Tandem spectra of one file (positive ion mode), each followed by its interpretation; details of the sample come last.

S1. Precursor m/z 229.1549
60.081,3 "C3H10N+ (C8H11NO3 lost)"
70.065,7 "C4H8N+ (C7H13NO3 lost)"
100.076,60 "C5H10NO+ (C6H11NO2 lost)"
114.091,6 "C6H12NO+ (C5H9NO2 lost)"
142.086,14 "C7H12NO2+ (C4H9NO lost)"
213.160,4
229.155,100 "precursor"
-> The ion is C11H21N2O3+. Observed at 0.3 min.
Candidates, with the chance of each: Tmap, CC(C(=O)N1CCCC1C(=O)[O-])[N+](C)(C)C as [M]+ (0.23); C[N+](C)(C)CCC(=O)N1CCCC1C(=O)O as [M]+ (in silico) (0.03); none of these (0.74)

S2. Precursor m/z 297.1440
60.045,9 "C2H6NO+"
70.066,13 "C4H8N+"
72.081,8 "C4H10N+"
84.045,6 "C4H6NO+"
84.081,72 "C5H10N+"
85.065,8 "C5H9O+"
86.097,13 "C5H12N+"
108.044,7 "C6H6NO+ (C8H15NO4 lost)"
110.071,13
116.071,5 "C5H10NO2+ (C9H11NO3 lost)"
122.060,5 "C7H8NO+ (C7H13NO4 lost)"
126.055,19 "C6H8NO2+ (C8H13NO3 lost)"
126.091,15 "C7H12NO+ (C7H9NO4 lost)"
129.102,8 "C6H13N2O+ (C8H8O4 lost)"
130.086,43 "C6H12NO2+ (C8H9NO3 lost)"
136.062,20 "C4H10NO4+ (C10H11NO lost)"
136.075,43 "C8H10NO+ (C6H11NO4 lost)"
147.113,6 "C6H15N2O2+ (C8H6O3 lost)"
152.056,9 "C4H10NO5+ (C10H11N lost)"
154.086,6 "C8H12NO2+ (C6H9NO3 lost)"
166.072,11
168.065,5 "C8H10NO3+ (C6H11NO2 lost)"
172.097,8 "C8H14NO3+ (C6H7NO2 lost)"
237.123,17 "C12H17N2O3+ (C2H4O2 lost)"
252.171,8
253.154,7 "C13H21N2O3+ (CO2 lost)"
279.133,29 "C14H19N2O4+ (H2O lost)"
297.144,100 "precursor"
-> C14H21N2O5+; most likely C14H20N2O5 as [M+H]+. No structure assigned. Observed at 0.4 min.

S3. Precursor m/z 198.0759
56.050,7 "C3H6N+ (C6H6O4 lost)"
70.066,19 "C4H8N+ (C5H4O4 lost)"
72.081,29
74.060,8 "C3H8NO+ (C6H4O3 lost)"
74.097,21
84.081,37 "C5H10N+ (C4H2O4 lost)"
86.097,13
87.044,22 "C4H7O2+ (C5H5NO2 lost)"
100.076,7 "C5H10NO+ (C4H2O3 lost)"
110.071,7
112.039,19 "C5H6NO2+ (C4H6O2 lost)"
120.081,59 "C8H10N+ (CH2O4 lost)"
121.084,5
124.076,9 "C7H10NO+ (C2H2O3 lost)"
125.002,7
126.054,6 "C6H8NO2+ (C3H4O2 lost)"
129.102,16
130.086,17
136.076,6 "C8H10NO+ (CH2O3 lost)"
147.113,15
152.071,22 "C8H10NO2+ (CH2O2 lost)"
153.102,9
170.081,8 "C8H12NO3+ (CO lost)"
174.989,9
180.065,18 "C9H10NO3+ (H2O lost)"
181.098,7
193.002,6
198.076,100 "precursor"
-> The ion is C9H12NO4+. Observed at 0.4 min.

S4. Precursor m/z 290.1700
60.045,11 "C2H6NO+"
60.081,12 "C3H10N+"
70.066,21 "C4H8N+"
72.081,39 "C4H10N+"
73.084,10
74.060,16 "C3H8NO+"
84.045,9 "C4H6NO+"
84.081,43 "C5H10N+"
85.029,47 "C4H5O2+"
86.097,100 "C5H12N+"
102.055,11 "C4H8NO2+ (C8H16N2O3 lost)"
110.071,9 "C5H8N3+ (C7H16O5 lost)"
111.044,22 "C6H7O2+ (C6H17N3O3 lost)"
120.066,13 "C4H10NO3+ (C8H14N2O2 lost)"
120.081,14 "C8H10N+ (C4H14N2O5 lost)"
129.055,16 "C6H9O3+ (C6H15N3O2 lost)"
129.102,16 "C6H13N2O+ (C6H11NO4 lost)"
130.086,19 "C6H12NO2+ (C6H12N2O3 lost)"
143.118,79 "C7H15N2O+ (C5H9NO4 lost)"
145.097,10 "C6H13N2O2+ (C6H11NO3 lost)"
171.113,13 "C8H15N2O2+ (C4H9NO3 lost)"
173.092,11 "C7H13N2O3+ (C5H11NO2 lost)"
173.129,68 "C8H17N2O2+ (C4H7NO3 lost)"
187.144,39 "C9H19N2O2+ (C3H5NO3 lost)"
201.123,15 "C9H17N2O3+ (C3H7NO2 lost)"
213.076,10
215.139,10 "C10H19N2O3+ (C2H5NO2 lost)"
231.087,11
-> C12H24N3O5+; most likely C12H23N3O5 as [M+H]+. No structure assigned. Observed at 0.5 min.
Candidates for C12H23N3O5 [M+H]+, with the chance of each: Leu-Ser-Ala, CC(C)CC(N)C(=O)NC(CO)C(=O)NC(C)C(=O)O (0.16); Ile-Ser-Ala, CCC(C)C(N)C(=O)NC(CO)C(=O)NC(C)C(=O)O (0.05); none of these (0.79)

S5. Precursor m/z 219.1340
60.045,69 "C2H6NO+ (C7H13NO3 lost)"
69.070,4
72.045,9 "C3H6NO+ (C6H13NO3 lost)"
85.065,7 "C5H9O+ (C4H10N2O3 lost)"
86.097,45 "C5H12N+ (C4H7NO4 lost)"
87.055,3
90.055,100 "C3H8NO2+ (C6H11NO2 lost)"
95.049,4
98.024,8 "C4H4NO2+ (C5H15NO2 lost)"
103.075,9 "C5H11O2+ (C4H8N2O2 lost)"
116.034,17 "C4H6NO3+ (C5H13NO lost)"
124.076,11 "C7H10NO+ (C2H9NO3 lost)"
132.102,59 "C6H14NO2+ (C3H5NO2 lost)"
133.105,4
142.086,6 "C7H12NO2+ (C2H7NO2 lost)"
166.086,3
173.128,34 "C8H17N2O2+ (CH2O2 lost)"
174.132,3
184.097,25 "C9H14NO3+ (H2O + NH3 lost)"
201.122,5
202.107,33 "C9H16NO4+ (NH3 lost)"
219.134,12 "precursor"
-> C9H19N2O4+; most likely C9H18N2O4 as [M+H]+. No structure assigned. Class: Carboxylic acids and derivatives. Observed at 0.6 min.
Candidates for C9H18N2O4 [M+H]+, with the chance of each: Pantothenamide, CC(C)(CO)C(O)C(=O)NCCC(N)=O (0.47); CC(C)(CN)C(O)C(=O)NCCC(=O)O (0.04); none of these (0.49)

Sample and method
Sample origin: Mus musculus
Instrument: Q Exactive
Preparation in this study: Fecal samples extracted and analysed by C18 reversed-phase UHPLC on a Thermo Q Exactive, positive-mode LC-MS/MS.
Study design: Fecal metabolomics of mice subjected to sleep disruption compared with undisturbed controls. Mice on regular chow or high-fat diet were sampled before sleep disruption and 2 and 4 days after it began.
Sample: strain: C57BL/6N; time: day 2 of sleep disruption; medium: regular chow diet; material: feces; method: C18 RP UHPLC, Q Exactive, positive mode; latitude and longitude as deposited: 42.06 N, 87.67 W; treatment: sleep disruption
Project: ONR MouseStudy
